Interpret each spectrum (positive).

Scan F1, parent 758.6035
+++ above 20% of base peak: [617.5850 [C41H77O3+ (loss of C2H8NO4P)] / 184.0723 [C5H15NO4P+]]
++ 5-20%: [686.5713 / 339.2882 [C21H39O3+]]
+ below 5%: [651.5308]
Composition C43H85NO7P+; not identified further. Class: Glycerophospholipids. Confidence 0.99. RT 7.9 min.

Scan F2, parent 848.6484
+++ above 20% of base peak: [848.6483 [precursor]]
++ 5-20%: [790.6279 / 184.0726 [C5H15NO4P+] / 822.6328 [C48H89NO7P+ (loss of C2H2)]]
+ below 5%: [789.5633 / 845.9293 / 491.3720]
ether phosphatidylcholine; PC O-42:6; C50H90NO7P; [M+H]+. RT 7.9 min.

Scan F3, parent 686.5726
+++ above 20% of base peak: [339.2881 [C21H39O3+] / 686.5683 [precursor] / 538.3911 / 669.5415 [C43H73O5+ (loss of NH3)]]
++ 5-20%: [651.5341 [C43H71O4+ (loss of H2O + NH3)] / 387.2918 [C25H39O3+] / 313.2525 [C22H33O+] / 295.2405 [C22H31+] / 538.5795 / 359.0306 / 538.5472]
+ below 5%: [669.6107 / 215.1802 / 651.5483 / 149.1318]
Level 3: DG 18:1_22:5 | C43H72O5 | [M+NH4]+. RT 7.9 min.

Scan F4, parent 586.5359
+++ above 20% of base peak: [551.5007 [C35H67O4+ (loss of H2O + NH3)] / 313.2725 [C19H37O3+] / 586.5369 [precursor]]
Ion C35H72NO5+, likely [M+NH4]+ of C35H68O5; structure open. Class: Glycerolipids. Confidence 0.99. RT 8.0 min.

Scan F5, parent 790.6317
+++ above 20% of base peak: [790.6302 [precursor] / 184.0730 [C5H15NO4P+]]
++ 5-20%: [758.5682]
+ below 5%: [617.5847 [C41H77O3+ (loss of C3H12NO5P)]]
Composition C44H89NO8P+; not identified further. Class: Glycerophospholipids. Confidence 0.94. RT 8.0 min.

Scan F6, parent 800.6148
+++ above 20% of base peak: [184.0731 [C5H15NO4P+] / 788.6133]
++ 5-20%: [185.0754]
Composition C45H87NO8P+; not identified further. Class: Glycerophospholipids. Confidence 1.00. RT 7.6 min.

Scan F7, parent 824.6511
+++ above 20% of base peak: [824.6547 [precursor] / 808.5844]
++ 5-20%: [184.0726 [C5H15NO4P+]]
+ below 5%: [765.5917 / 667.6005 [C45H79O3+ (loss of C3H12NO4P)] / 749.5079 / 641.6010 / 625.5143 [C34H74O7P+ (loss of C14H17N)] / 617.5082]
Level 3: PC O-40:4 | C48H90NO7P | [M+H]+. RT 8.0 min.

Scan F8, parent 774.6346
+++ above 20% of base peak: [774.6356 [precursor] / 184.0730 [C5H15NO4P+] / 591.5698 [C39H75O3+ (loss of C5H14NO4P)]]
++ 5-20%: [732.5887 [C41H83NO7P+ (loss of C3H6)]]
+ below 5%: [633.5856 [C41H77O4+ (loss of C3H12NO3P)]]
Level 3: PC O-36:1 | C44H88NO7P | [M+H]+. Sum composition; the individual chains are not resolved. RT 7.9 min.

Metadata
Organism or sample type: Mus musculus
Study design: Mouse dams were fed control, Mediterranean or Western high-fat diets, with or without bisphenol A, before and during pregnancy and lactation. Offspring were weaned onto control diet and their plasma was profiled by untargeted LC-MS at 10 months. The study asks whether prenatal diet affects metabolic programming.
Treatment: maternal control diet plus BPA
Material: plasma
Time: 10 months
Title: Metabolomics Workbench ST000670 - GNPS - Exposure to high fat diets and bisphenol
